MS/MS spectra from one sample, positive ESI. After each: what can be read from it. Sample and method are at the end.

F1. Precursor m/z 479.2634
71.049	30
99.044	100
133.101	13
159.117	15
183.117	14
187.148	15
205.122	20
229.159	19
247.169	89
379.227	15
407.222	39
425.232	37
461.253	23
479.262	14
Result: The ion is C26H39O8+. Retention 4.0 min.
Annotated peaks: m/z 479.262 precursor; m/z 461.253 C26H37O7+ (H2O lost); m/z 425.232 C26H33O5+ (3 H2O lost); m/z 407.222 C26H31O4+ (H8O4 lost); m/z 379.227 C25H31O3+; m/z 247.169 C16H23O2+; m/z 229.159 C16H21O+; m/z 205.122 C13H17O2+; m/z 187.148 C14H19+; m/z 183.117 C14H15+; m/z 159.117 C12H15+; m/z 133.101 C10H13+; m/z 99.044 C5H7O2+; m/z 71.049 C4H7O+

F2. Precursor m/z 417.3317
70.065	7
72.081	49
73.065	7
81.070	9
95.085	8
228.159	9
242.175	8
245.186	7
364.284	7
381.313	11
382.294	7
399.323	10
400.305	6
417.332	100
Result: The ion is C22H45N2O5+. Retention 4.0 min.
Annotated peaks: m/z 417.332 precursor; m/z 400.305 C22H42NO5+ (NH3 lost); m/z 399.323 C22H43N2O4+ (H2O lost); m/z 382.294 C22H40NO4+ (H2O + NH3 lost); m/z 381.313 C22H41N2O3+ (2 H2O lost); m/z 364.284 C22H38NO3+ (2 H2O + NH3 lost); m/z 245.186 C12H25N2O3+; m/z 242.175 C13H24NO3+; m/z 228.159 C12H22NO3+; m/z 95.085 C7H11+; m/z 81.070 C6H9+; m/z 73.065 C4H9O+; m/z 72.081 C4H10N+; m/z 70.065 C4H8N+

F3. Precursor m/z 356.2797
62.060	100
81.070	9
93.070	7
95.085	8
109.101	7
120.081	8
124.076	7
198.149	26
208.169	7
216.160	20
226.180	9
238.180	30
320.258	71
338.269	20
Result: Likely formula C20H37NO4 ([M+H]+, ion C20H38NO4+). Likely class: Organonitrogen compounds. Retention 3.9 min.
Annotated peaks: m/z 338.269 C20H36NO3+ (H2O lost); m/z 320.258 C20H34NO2+ (2 H2O lost); m/z 238.180 C14H24NO2+; m/z 226.180 C13H24NO2+; m/z 216.160 C11H22NO3+; m/z 208.169 C13H22NO+; m/z 198.149 C11H20NO2+; m/z 124.076 C7H10NO+; m/z 120.081 C8H10N+; m/z 109.101 C8H13+; m/z 95.085 C7H11+; m/z 93.070 C7H9+; m/z 81.070 C6H9+; m/z 62.060 C2H8NO+

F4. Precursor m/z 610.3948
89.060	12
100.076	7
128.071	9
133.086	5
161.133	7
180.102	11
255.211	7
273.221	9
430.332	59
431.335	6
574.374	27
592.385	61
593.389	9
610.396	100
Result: The ion is C33H56NO9+. Likely class: Steroids and steroid derivatives. Retention 4.0 min.
Annotated peaks: m/z 610.396 precursor; m/z 592.385 C33H54NO8+ (H2O lost); m/z 574.374 C33H52NO7+ (2 H2O lost); m/z 430.332 C27H44NO3+; m/z 273.221 C19H29O+; m/z 255.211 C19H27+; m/z 180.102 C10H14NO2+; m/z 161.133 C12H17+; m/z 128.071 C6H10NO2+; m/z 100.076 C5H10NO+

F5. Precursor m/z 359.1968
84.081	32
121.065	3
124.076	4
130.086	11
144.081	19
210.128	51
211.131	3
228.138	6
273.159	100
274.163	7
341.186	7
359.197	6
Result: The ion is C20H27N2O4+. Retention 3.9 min.
Annotated peaks: m/z 359.197 precursor; m/z 341.186 C20H25N2O3+ (H2O lost); m/z 273.159 C16H21N2O2+ (C4H6O2 lost); m/z 228.138 C15H18NO+; m/z 210.128 C15H16N+; m/z 144.081 C10H10N+; m/z 130.086 C6H12NO2+; m/z 124.076 C7H10NO+; m/z 84.081 C5H10N+

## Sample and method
Source: Homo sapiens
Mass spectrometer: Q Exactive
Study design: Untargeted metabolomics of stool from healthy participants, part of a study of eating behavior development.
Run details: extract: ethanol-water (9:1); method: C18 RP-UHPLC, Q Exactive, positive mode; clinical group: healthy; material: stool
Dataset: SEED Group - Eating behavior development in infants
Tags: Metabolomics
